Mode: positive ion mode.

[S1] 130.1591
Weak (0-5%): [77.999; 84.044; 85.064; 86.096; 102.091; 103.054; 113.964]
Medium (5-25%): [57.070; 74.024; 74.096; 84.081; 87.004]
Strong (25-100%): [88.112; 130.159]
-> Composition C8H20N+; not identified further. Likely class: Organonitrogen compounds. RT 5.5 min.
Assigned peaks: 57.070 C4H9+ loss of C4H11N | 74.096 C4H12N+ loss of C4H8 | 88.112 C5H14N+ loss of C3H6 | 130.159 C8H20N+ precursor

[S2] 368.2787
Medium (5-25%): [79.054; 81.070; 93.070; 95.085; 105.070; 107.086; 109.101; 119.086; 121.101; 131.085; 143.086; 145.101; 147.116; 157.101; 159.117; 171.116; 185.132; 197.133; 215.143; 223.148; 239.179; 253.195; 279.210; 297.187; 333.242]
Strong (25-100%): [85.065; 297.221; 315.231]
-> Ion C21H38NO4+, likely [M+NH4]+ of C21H34O4; structure open. Likely class: Steroids and steroid derivatives. RT 5.5 min.
Candidates for C21H34O4 [M+NH4]+, with the chance of each: 0.18 Tetrahydrocorticosterone, CC12CC(O)C3C(CCC4CC(O)CCC43C)C1CCC2C(=O)CO | 0.16 CC(=O)C1CCC2C3C(O)CC4CC(O)CCC4(C)C3CC(O)C12C | 0.07 CC(=O)C1CCC2C3CC(O)C4CC(O)CCC4(C)C3C(O)CC12C | 0.06 CC(=O)C1CCC2C3CCC4(O)CC(O)CCC4(C)C3C(O)CC12C | 0.05 CC(=O)C1CCC2C3C(O)CC4CC(O)CCC4(C)C3C(O)CC12C | 0.48 something else
Assigned peaks: 79.054 C6H7+ | 81.070 C6H9+ | 85.065 C5H9O+ | 93.070 C7H9+ | 95.085 C7H11+ | 105.070 C8H9+ | 107.086 C8H11+ | 109.101 C8H13+ | 119.086 C9H11+ | 121.101 C9H13+ | 131.085 C10H11+ | 143.086 C11H11+ | 145.101 C11H13+ | 147.116 C11H15+ | 157.101 C12H13+ | 159.117 C12H15+ | 171.116 C13H15+ | 185.132 C14H17+ | 197.133 C15H17+ | 239.179 C18H23+ | 253.195 C19H25+ | 279.210 C21H27+ loss of H11NO4 | 297.221 C21H29O+ loss of H9NO3 | 315.231 C21H31O2+ loss of 2 H2O + NH3 | 333.242 C21H33O3+ loss of H2O + NH3

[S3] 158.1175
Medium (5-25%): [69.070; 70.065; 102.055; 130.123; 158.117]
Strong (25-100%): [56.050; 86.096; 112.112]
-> Ion C8H16NO2+, likely [M+H]+ of C8H15NO2; structure open. RT 5.5 min.
Candidates for C8H15NO2 [M+H]+, with the chance of each: 0.13 2-(ethenylamino)-4-methylpentanoic acid, C=CNC(CC(C)C)C(=O)O | 0.04 2-methyl-4-(2-methylpropyl)-1,3-oxazolidin-5-one, CC(C)CC1NC(C)OC1=O | 0.83 something else
Assigned peaks: 56.050 C3H6N+ | 69.070 C5H9+ loss of C3H7NO2 | 70.065 C4H8N+ loss of C4H8O2 | 86.096 C5H12N+ loss of C3H4O2 | 102.055 C4H8NO2+ loss of C4H8 | 112.112 C7H14N+ loss of CH2O2 | 130.123 C7H16NO+ loss of CO | 158.117 C8H16NO2+ precursor

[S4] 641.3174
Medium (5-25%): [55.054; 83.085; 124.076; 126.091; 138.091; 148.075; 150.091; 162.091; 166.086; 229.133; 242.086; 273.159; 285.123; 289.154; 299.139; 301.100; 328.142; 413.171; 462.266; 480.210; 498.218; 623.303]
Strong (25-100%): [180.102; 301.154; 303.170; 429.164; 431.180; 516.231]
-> C32H40F3N8O3+ fits the precursor and fragments; [M+H]+ of C32H39F3N8O3. Structure not assigned. RT 5.6 min.
Assigned peaks: 55.054 C4H7+ | 83.085 C6H11+ | 126.091 C7H12NO+ | 138.091 C8H12NO+ | 148.075 C9H10NO+ | 150.091 C9H12NO+ | 166.086 C9H12NO2+ | 180.102 C10H14NO2+ | 328.142 C19H16N6+• | 498.218 C25H28F2N6O3+• | 516.231 C25H29F3N7O2+ | 623.303 C32H38F3N8O2+ loss of H2O

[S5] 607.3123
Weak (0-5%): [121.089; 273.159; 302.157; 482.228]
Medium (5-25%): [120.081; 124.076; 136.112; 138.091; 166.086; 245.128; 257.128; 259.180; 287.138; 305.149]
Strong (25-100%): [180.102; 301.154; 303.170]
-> Ion C33H43N4O7+, likely [M+H]+ of C33H42N4O7; structure open. Likely class: Tetrapyrroles and derivatives. RT 5.6 min.
Assigned peaks: 120.081 C8H10N+ | 124.076 C7H10NO+ | 136.112 C9H14N+ | 138.091 C8H12NO+ | 166.086 C9H12NO2+ | 180.102 C10H14NO2+ | 245.128 C14H17N2O2+ | 257.128 C15H17N2O2+ | 259.180 C16H23N2O+ | 273.159 C16H21N2O2+ | 287.138 C16H19N2O3+ | 301.154 C17H21N2O3+ | 303.170 C17H23N2O3+ | 305.149 C16H21N2O4+ | 482.228 C26H32N3O6+

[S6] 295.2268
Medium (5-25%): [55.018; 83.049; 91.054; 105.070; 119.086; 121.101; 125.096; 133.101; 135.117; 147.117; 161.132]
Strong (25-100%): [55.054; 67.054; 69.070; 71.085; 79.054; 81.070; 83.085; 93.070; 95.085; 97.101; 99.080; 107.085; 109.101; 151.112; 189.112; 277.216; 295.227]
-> Composition C18H31O3+; not identified further. RT 5.6 min.
Assigned peaks: 55.018 C3H3O+ | 55.054 C4H7+ | 67.054 C5H7+ | 69.070 C5H9+ | 71.085 C5H11+ | 79.054 C6H7+ | 81.070 C6H9+ | 83.049 C5H7O+ | 83.085 C6H11+ | 91.054 C7H7+ | 93.070 C7H9+ | 95.085 C7H11+ | 97.101 C7H13+ | 99.080 C6H11O+ | 105.070 C8H9+ | 107.085 C8H11+ | 109.101 C8H13+ | 119.086 C9H11+ | 121.101 C9H13+ | 125.096 C8H13O+ | 133.101 C10H13+ | 135.117 C10H15+ | 147.117 C11H15+ | 151.112 C10H15O+ | 161.132 C12H17+ | 277.216 C18H29O2+ loss of H2O | 295.227 C18H31O3+ precursor

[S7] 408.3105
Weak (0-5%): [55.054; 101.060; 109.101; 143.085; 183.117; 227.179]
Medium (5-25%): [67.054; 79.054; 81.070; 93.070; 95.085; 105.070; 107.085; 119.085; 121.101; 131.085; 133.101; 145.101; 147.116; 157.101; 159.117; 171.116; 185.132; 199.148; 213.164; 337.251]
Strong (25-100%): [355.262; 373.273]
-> Composition C24H42NO4+; not identified further. RT 5.6 min.
Assigned peaks: 55.054 C4H7+ | 67.054 C5H7+ | 79.054 C6H7+ | 81.070 C6H9+ | 93.070 C7H9+ | 95.085 C7H11+ | 101.060 C5H9O2+ | 105.070 C8H9+ | 107.085 C8H11+ | 109.101 C8H13+ | 119.085 C9H11+ | 121.101 C9H13+ | 131.085 C10H11+ | 133.101 C10H13+ | 143.085 C11H11+ | 145.101 C11H13+ | 147.116 C11H15+ | 157.101 C12H13+ | 159.117 C12H15+ | 171.116 C13H15+ | 183.117 C14H15+ | 185.132 C14H17+ | 199.148 C15H19+ | 213.164 C16H21+ | 337.251 C24H33O+ loss of H9NO3 | 355.262 C24H35O2+ loss of 2 H2O + NH3 | 373.273 C24H37O3+ loss of H2O + NH3

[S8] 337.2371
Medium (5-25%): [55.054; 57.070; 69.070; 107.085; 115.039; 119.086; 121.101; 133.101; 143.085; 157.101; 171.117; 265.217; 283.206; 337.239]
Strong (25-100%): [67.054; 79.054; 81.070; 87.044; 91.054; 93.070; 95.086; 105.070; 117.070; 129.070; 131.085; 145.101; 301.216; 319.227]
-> Composition C20H33O4+; not identified further. RT 5.6 min.
Candidates, with the chance of each: 0.30 dinoprost, CCCCCC(O)C=CC1C(O)CC(O)C1CC=CCCCC(=O)O as [M+H-H2O]+ | 0.26 PGB1, CCCCCC(O)C=CC1=C(CCCCCCC(=O)O)C(=O)CC1 as [M+H]+ | 0.04 Prostaglandin F2-alpha 1,11-lactone, CCCCCC(O)C=CC1C2CC(O)C1CC=CCCCC(=O)O2 as [M+H]+ | 0.40 something else
Assigned peaks: 55.054 C4H7+ | 57.070 C4H9+ | 67.054 C5H7+ | 69.070 C5H9+ | 79.054 C6H7+ | 81.070 C6H9+ | 87.044 C4H7O2+ | 91.054 C7H7+ | 93.070 C7H9+ | 95.086 C7H11+ | 105.070 C8H9+ | 107.085 C8H11+ | 115.039 C5H7O3+ | 117.070 C9H9+ | 119.086 C9H11+ | 121.101 C9H13+ | 129.070 C10H9+ | 131.085 C10H11+ | 133.101 C10H13+ | 143.085 C11H11+ | 145.101 C11H13+ | 157.101 C12H13+ | 171.117 C13H15+ | 265.217 C17H29O2+ loss of C3H4O2 | 283.206 C20H27O+ loss of 3 H2O | 301.216 C20H29O2+ loss of 2 H2O | 319.227 C20H31O3+ loss of H2O | 337.239 C20H33O4+ precursor

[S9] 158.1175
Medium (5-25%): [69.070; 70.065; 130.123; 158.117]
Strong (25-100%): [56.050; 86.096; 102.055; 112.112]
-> Ion C8H16NO2+, likely [M+H]+ of C8H15NO2; structure open. RT 5.6 min.
Candidates for C8H15NO2 [M+H]+, with the chance of each: 0.13 2-(ethenylamino)-4-methylpentanoic acid, C=CNC(CC(C)C)C(=O)O | 0.04 2-methyl-4-(2-methylpropyl)-1,3-oxazolidin-5-one, CC(C)CC1NC(C)OC1=O | 0.83 something else
Assigned peaks: 56.050 C3H6N+ | 69.070 C5H9+ loss of C3H7NO2 | 70.065 C4H8N+ loss of C4H8O2 | 86.096 C5H12N+ loss of C3H4O2 | 102.055 C4H8NO2+ loss of C4H8 | 112.112 C7H14N+ loss of CH2O2 | 130.123 C7H16NO+ loss of CO | 158.117 C8H16NO2+ precursor

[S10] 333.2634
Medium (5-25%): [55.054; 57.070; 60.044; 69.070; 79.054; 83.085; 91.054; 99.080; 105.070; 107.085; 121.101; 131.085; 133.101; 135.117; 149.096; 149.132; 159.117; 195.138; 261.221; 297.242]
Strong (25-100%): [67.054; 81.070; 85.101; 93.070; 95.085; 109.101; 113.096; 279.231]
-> Ion C18H37O5+, likely [M+H]+ of C18H36O5; structure open. Likely class: Fatty Acyls. RT 5.6 min.
Candidates for C18H36O5 [M+H]+, with the chance of each: 0.05 CCCCCC(O)C(O)CC(O)CCCCCCCCC(=O)O (in silico) | 0.04 9,10,13-trihydroxystearic acid, CCCCCC(O)CCC(O)C(O)CCCCCCCC(=O)O | 0.03 9,12,13-trihydroxyoctadecanoic acid, CCCCCC(O)C(O)CCC(O)CCCCCCCC(=O)O (in silico) | 0.88 something else
Assigned peaks: 55.054 C4H7+ | 57.070 C4H9+ | 67.054 C5H7+ | 69.070 C5H9+ | 79.054 C6H7+ | 81.070 C6H9+ | 83.085 C6H11+ | 85.101 C6H13+ | 91.054 C7H7+ | 93.070 C7H9+ | 95.085 C7H11+ | 99.080 C6H11O+ | 105.070 C8H9+ | 107.085 C8H11+ | 109.101 C8H13+ | 113.096 C7H13O+ | 121.101 C9H13+ | 131.085 C10H11+ | 133.101 C10H13+ | 135.117 C10H15+ | 149.096 C10H13O+ | 149.132 C11H17+ | 159.117 C12H15+ | 261.221 C18H29O+ loss of H8O4 | 279.231 C18H31O2+ loss of 3 H2O | 297.242 C18H33O3+ loss of 2 H2O

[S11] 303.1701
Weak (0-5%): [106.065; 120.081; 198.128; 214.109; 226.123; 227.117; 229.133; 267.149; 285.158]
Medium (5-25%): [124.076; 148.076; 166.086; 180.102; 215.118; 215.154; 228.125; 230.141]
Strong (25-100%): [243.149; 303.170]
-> Composition C17H23N2O3+; not identified further. Likely class: Tetrapyrroles and derivatives. May be an in-source fragment. RT 5.6 min.
Assigned peaks: 120.081 C8H10N+ | 124.076 C7H10NO+ | 148.076 C9H10NO+ | 166.086 C9H12NO2+ | 180.102 C10H14NO2+ | 215.118 C13H15N2O+ loss of C4H8O2 | 215.154 C14H19N2+ loss of C3H4O3 | 226.123 C15H16NO+ loss of C2H7NO2 | 243.149 C15H19N2O+ loss of C2H4O2 | 303.170 C17H23N2O3+ precursor

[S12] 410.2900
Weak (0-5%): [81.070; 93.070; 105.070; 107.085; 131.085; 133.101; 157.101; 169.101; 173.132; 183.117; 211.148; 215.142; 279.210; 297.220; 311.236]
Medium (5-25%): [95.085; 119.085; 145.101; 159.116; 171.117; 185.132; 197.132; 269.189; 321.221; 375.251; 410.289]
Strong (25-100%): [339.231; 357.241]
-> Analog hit: 3-Dehydrocholic acid | CC(CCC(=O)O)C1CCC2C3C(O)CC4CC(=O)CCC4(C)C3CC(O)C12C | [M+NH4]+ | delta -14.0157 | -CH2. Ion C23H40NO5+, neutral C23H36O5. The formula is firmer than the structure. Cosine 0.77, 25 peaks. RT 5.6 min.
Assigned peaks: 81.070 C6H9+ | 93.070 C7H9+ | 95.085 C7H11+ | 105.070 C8H9+ | 107.085 C8H11+ | 119.085 C9H11+ | 131.085 C10H11+ | 133.101 C10H13+ | 145.101 C11H13+ | 157.101 C12H13+ | 159.116 C12H15+ | 169.101 C13H13+ | 171.117 C13H15+ | 173.132 C13H17+ | 183.117 C14H15+ | 185.132 C14H17+ | 197.132 C15H17+ | 211.148 C16H19+ | 321.221 C23H29O+ loss of H11NO4 | 339.231 C23H31O2+ loss of H9NO3 | 357.241 C23H33O3+ loss of 2 H2O + NH3 | 410.289 C23H40NO5+ precursor

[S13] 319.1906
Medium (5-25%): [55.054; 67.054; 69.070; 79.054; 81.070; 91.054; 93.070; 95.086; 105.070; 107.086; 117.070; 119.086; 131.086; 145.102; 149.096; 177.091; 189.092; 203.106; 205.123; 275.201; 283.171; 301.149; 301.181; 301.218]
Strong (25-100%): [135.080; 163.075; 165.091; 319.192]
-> Composition C19H27O4+; not identified further. RT 5.6 min.
Assigned peaks: 55.054 C4H7+ | 67.054 C5H7+ | 69.070 C5H9+ | 79.054 C6H7+ | 81.070 C6H9+ | 91.054 C7H7+ | 93.070 C7H9+ | 95.086 C7H11+ | 105.070 C8H9+ | 107.086 C8H11+ | 117.070 C9H9+ | 119.086 C9H11+ | 131.086 C10H11+ | 135.080 C9H11O+ | 145.102 C11H13+ | 149.096 C10H13O+ | 163.075 C10H11O2+ | 165.091 C10H13O2+ | 177.091 C11H13O2+ | 189.092 C12H13O2+ | 203.106 C13H15O2+ | 205.123 C13H17O2+ | 319.192 C19H27O4+ precursor

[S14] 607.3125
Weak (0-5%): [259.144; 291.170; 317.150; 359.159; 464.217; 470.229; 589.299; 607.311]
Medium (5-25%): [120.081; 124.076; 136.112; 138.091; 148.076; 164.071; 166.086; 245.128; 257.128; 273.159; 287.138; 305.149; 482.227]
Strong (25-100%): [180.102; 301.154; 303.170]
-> Ion C33H43N4O7+, likely [M+H]+ of C33H42N4O7; structure open. Likely class: Tetrapyrroles and derivatives. RT 5.7 min.
Assigned peaks: 120.081 C8H10N+ | 124.076 C7H10NO+ | 136.112 C9H14N+ | 138.091 C8H12NO+ | 148.076 C9H10NO+ | 164.071 C9H10NO2+ | 166.086 C9H12NO2+ | 180.102 C10H14NO2+ | 245.128 C14H17N2O2+ | 257.128 C15H17N2O2+ | 273.159 C16H21N2O2+ | 287.138 C16H19N2O3+ | 301.154 C17H21N2O3+ | 303.170 C17H23N2O3+ | 305.149 C16H21N2O4+ | 482.227 C26H32N3O6+ | 589.299 C33H41N4O6+ loss of H2O | 607.311 C33H43N4O7+ precursor

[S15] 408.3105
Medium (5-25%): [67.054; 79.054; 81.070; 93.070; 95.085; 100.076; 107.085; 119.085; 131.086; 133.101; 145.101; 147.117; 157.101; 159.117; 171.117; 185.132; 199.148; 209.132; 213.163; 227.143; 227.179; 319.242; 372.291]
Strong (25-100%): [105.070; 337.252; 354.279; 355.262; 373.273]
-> Composition C24H42NO4+; not identified further. Likely class: Steroids and steroid derivatives. RT 5.7 min.
Assigned peaks: 67.054 C5H7+ | 79.054 C6H7+ | 81.070 C6H9+ | 93.070 C7H9+ | 95.085 C7H11+ | 100.076 C5H10NO+ | 105.070 C8H9+ | 107.085 C8H11+ | 119.085 C9H11+ | 131.086 C10H11+ | 133.101 C10H13+ | 145.101 C11H13+ | 147.117 C11H15+ | 157.101 C12H13+ | 159.117 C12H15+ | 171.117 C13H15+ | 185.132 C14H17+ | 199.148 C15H19+ | 209.132 C16H17+ | 213.163 C16H21+ | 319.242 C24H31+ loss of H11NO4 | 337.252 C24H33O+ loss of H9NO3 | 354.279 C24H36NO+ loss of 3 H2O | 355.262 C24H35O2+ loss of 2 H2O + NH3 | 373.273 C24H37O3+ loss of H2O + NH3

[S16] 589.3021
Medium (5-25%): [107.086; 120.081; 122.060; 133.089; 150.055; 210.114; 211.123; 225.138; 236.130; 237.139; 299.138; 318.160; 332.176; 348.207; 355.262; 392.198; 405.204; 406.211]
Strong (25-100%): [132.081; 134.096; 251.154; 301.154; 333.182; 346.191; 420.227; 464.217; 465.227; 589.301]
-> Ion C33H41N4O6+, likely [M+H]+ of C33H40N4O6; structure open. Likely class: Tetrapyrroles and derivatives. RT 5.7 min.
Candidates for C33H40N4O6 [M+H]+, with the chance of each: 0.27 C=CC1=C(C)C(CC2=NC(=Cc3[nH]c(CC4NC(=O)C(C)=C4CC)c(C)c3CCC(=O)O)C(CCC(=O)O)=C2C)NC1=O | 0.73 something else
Assigned peaks: 107.086 C8H11+ | 120.081 C8H10N+ | 122.060 C7H8NO+ | 132.081 C9H10N+ | 134.096 C9H12N+ | 150.055 C8H8NO2+ | 211.123 C14H15N2+ | 225.138 C15H17N2+ | 236.130 C16H16N2+• | 237.139 C16H17N2+ | 251.154 C17H19N2+ | 299.138 C17H19N2O3+ | 301.154 C17H21N2O3+ | 318.160 C20H20N3O+ | 332.176 C21H22N3O+ | 333.182 C21H23N3O+• | 346.191 C22H24N3O+ | 348.207 C22H26N3O+ | 406.211 C24H28N3O3+ | 420.227 C25H30N3O3+ | 464.217 C26H30N3O5+ | 465.227 C28H33O6+ | 589.301 C33H41N4O6+ precursor

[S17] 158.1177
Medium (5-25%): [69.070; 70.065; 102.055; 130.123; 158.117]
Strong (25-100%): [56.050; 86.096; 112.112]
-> Ion C8H16NO2+, likely [M+H]+ of C8H15NO2; structure open. RT 5.7 min.
Candidates for C8H15NO2 [M+H]+, with the chance of each: 0.13 2-(ethenylamino)-4-methylpentanoic acid, C=CNC(CC(C)C)C(=O)O | 0.04 2-methyl-4-(2-methylpropyl)-1,3-oxazolidin-5-one, CC(C)CC1NC(C)OC1=O | 0.83 something else
Assigned peaks: 56.050 C3H6N+ | 69.070 C5H9+ loss of C3H7NO2 | 70.065 C4H8N+ loss of C4H8O2 | 86.096 C5H12N+ loss of C3H4O2 | 102.055 C4H8NO2+ loss of C4H8 | 112.112 C7H14N+ loss of CH2O2 | 130.123 C7H16NO+ loss of CO | 158.117 C8H16NO2+ precursor

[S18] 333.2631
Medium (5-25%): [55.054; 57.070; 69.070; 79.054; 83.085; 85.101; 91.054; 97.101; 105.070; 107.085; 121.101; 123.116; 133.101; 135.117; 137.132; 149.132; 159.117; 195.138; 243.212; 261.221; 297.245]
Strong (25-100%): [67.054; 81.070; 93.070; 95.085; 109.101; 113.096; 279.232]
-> Ion C18H37O5+, likely [M+H]+ of C18H36O5; structure open. Likely class: Fatty Acyls. RT 5.7 min.
Candidates for C18H36O5 [M+H]+, with the chance of each: 0.05 CCCCCC(O)C(O)CC(O)CCCCCCCCC(=O)O (in silico) | 0.04 9,10,13-trihydroxystearic acid, CCCCCC(O)CCC(O)C(O)CCCCCCCC(=O)O | 0.03 9,12,13-trihydroxyoctadecanoic acid, CCCCCC(O)C(O)CCC(O)CCCCCCCC(=O)O (in silico) | 0.88 something else
Assigned peaks: 55.054 C4H7+ | 57.070 C4H9+ | 67.054 C5H7+ | 69.070 C5H9+ | 79.054 C6H7+ | 81.070 C6H9+ | 83.085 C6H11+ | 85.101 C6H13+ | 91.054 C7H7+ | 93.070 C7H9+ | 95.085 C7H11+ | 97.101 C7H13+ | 105.070 C8H9+ | 107.085 C8H11+ | 109.101 C8H13+ | 113.096 C7H13O+ | 121.101 C9H13+ | 123.116 C9H15+ | 133.101 C10H13+ | 135.117 C10H15+ | 137.132 C10H17+ | 149.132 C11H17+ | 159.117 C12H15+ | 261.221 C18H29O+ loss of H8O4 | 279.232 C18H31O2+ loss of 3 H2O

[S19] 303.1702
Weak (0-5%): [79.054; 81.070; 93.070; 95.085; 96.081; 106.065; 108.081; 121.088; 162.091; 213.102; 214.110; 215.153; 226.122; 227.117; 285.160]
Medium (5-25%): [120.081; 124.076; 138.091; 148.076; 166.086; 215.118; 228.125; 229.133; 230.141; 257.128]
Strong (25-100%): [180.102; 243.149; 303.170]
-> Composition C17H23N2O3+; not identified further. May be an in-source fragment. RT 5.7 min.
Assigned peaks: 96.081 C6H10N+ | 108.081 C7H10N+ | 120.081 C8H10N+ | 124.076 C7H10NO+ | 138.091 C8H12NO+ | 148.076 C9H10NO+ | 166.086 C9H12NO2+ | 180.102 C10H14NO2+ | 213.102 C13H13N2O+ loss of C4H10O2 | 215.118 C13H15N2O+ loss of C4H8O2 | 215.153 C14H19N2+ loss of C3H4O3 | 226.122 C15H16NO+ loss of C2H7NO2 | 227.117 C14H15N2O+ loss of C3H8O2 | 229.133 C14H17N2O+ loss of C3H6O2 | 243.149 C15H19N2O+ loss of C2H4O2 | 257.128 C15H17N2O2+ loss of C2H6O | 303.170 C17H23N2O3+ precursor

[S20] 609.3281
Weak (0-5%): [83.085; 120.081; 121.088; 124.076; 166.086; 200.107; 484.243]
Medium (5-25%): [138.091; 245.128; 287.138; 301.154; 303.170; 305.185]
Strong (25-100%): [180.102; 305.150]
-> Ion C33H45N4O7+, likely [M+H]+ of C33H44N4O7; structure open. RT 5.7 min.
Assigned peaks: 120.081 C8H10N+ | 138.091 C8H12NO+ | 166.086 C9H12NO2+ | 180.102 C10H14NO2+ | 245.128 C14H17N2O2+ | 287.138 C16H19N2O3+ | 301.154 C17H21N2O3+ | 303.170 C17H23N2O3+ | 305.150 C16H21N2O4+ | 305.185 C17H25N2O3+

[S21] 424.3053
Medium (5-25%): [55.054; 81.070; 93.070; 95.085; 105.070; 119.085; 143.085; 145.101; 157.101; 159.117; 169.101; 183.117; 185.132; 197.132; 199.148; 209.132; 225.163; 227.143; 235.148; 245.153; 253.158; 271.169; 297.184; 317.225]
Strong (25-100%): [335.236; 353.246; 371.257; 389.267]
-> Composition C24H42NO5+; not identified further. Likely class: Steroids and steroid derivatives. RT 5.7 min.
Assigned peaks: 55.054 C4H7+ | 81.070 C6H9+ | 93.070 C7H9+ | 95.085 C7H11+ | 105.070 C8H9+ | 119.085 C9H11+ | 143.085 C11H11+ | 145.101 C11H13+ | 157.101 C12H13+ | 159.117 C12H15+ | 169.101 C13H13+ | 183.117 C14H15+ | 185.132 C14H17+ | 197.132 C15H17+ | 199.148 C15H19+ | 209.132 C16H17+ | 225.163 C17H21+ | 227.143 C16H19O+ | 335.236 C24H31O+ loss of H11NO4 | 353.246 C24H33O2+ loss of H9NO3 | 371.257 C24H35O3+ loss of 2 H2O + NH3 | 389.267 C24H37O4+ loss of H2O + NH3

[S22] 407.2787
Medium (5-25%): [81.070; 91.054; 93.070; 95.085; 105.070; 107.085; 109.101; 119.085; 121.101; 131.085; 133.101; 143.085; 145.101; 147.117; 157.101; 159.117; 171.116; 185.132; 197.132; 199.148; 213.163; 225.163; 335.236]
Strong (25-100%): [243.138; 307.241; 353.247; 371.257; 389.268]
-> Neutral formula C24H38O5 ([M+H]+); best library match 3-alpha-7-beta-12-keto, SMILES CC(CCC(=O)O)C1CCC2C3C(O)CC4CC(O)CCC4(C)C3CC(=O)C12C. RT 5.7 min.
Assigned peaks: 81.070 C6H9+ | 91.054 C7H7+ | 93.070 C7H9+ | 95.085 C7H11+ | 105.070 C8H9+ | 107.085 C8H11+ | 109.101 C8H13+ | 119.085 C9H11+ | 121.101 C9H13+ | 131.085 C10H11+ | 133.101 C10H13+ | 143.085 C11H11+ | 145.101 C11H13+ | 147.117 C11H15+ | 157.101 C12H13+ | 159.117 C12H15+ | 171.116 C13H15+ | 185.132 C14H17+ | 197.132 C15H17+ | 199.148 C15H19+ | 213.163 C16H21+ | 307.241 C23H31+ | 335.236 C24H31O+ loss of H8O4 | 353.247 C24H33O2+ loss of 3 H2O | 371.257 C24H35O3+ loss of 2 H2O | 389.268 C24H37O4+ loss of H2O

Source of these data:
Organism: Mus musculus
MS platform: Q Exactive
Project: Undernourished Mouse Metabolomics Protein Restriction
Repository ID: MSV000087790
